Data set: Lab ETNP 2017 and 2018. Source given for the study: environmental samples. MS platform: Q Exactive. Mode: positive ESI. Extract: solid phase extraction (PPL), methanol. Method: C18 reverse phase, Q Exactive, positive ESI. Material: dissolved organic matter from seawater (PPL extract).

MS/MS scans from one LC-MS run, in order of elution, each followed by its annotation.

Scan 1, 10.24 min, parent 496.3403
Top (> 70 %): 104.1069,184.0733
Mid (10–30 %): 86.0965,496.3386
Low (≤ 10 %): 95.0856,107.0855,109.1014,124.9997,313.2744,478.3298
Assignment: Fragment formulas: 478.3298 C24H49NO6P+, 184.0733 C5H15NO4P+, 124.9997 C2H6O4P+, 104.1069 C5H14NO+, 86.0965 C5H12N+. LPC 16:0, C24H50NO7P, [M+H]+; lysophosphatidylcholine by its class-specific fragments. Branching and the place of the chain on the backbone are not determined.

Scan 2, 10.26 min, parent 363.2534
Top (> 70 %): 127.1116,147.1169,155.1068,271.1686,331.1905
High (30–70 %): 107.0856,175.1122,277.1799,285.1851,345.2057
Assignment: Assigned ions: 147.1169 C11H15+, 127.1116 C8H15O+. Likely formula C22H34O4 ([M+H]+, ion C22H35O4+). (p = 0.93)

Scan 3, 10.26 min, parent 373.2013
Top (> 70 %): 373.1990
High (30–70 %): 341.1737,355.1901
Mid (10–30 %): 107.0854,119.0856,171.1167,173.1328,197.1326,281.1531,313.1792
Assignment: Peaks explained: 355.1901 C22H27O4+, 341.1737 C21H25O4+. Ion formula C22H29O5+; adduct and structure open. (p = 1.00)
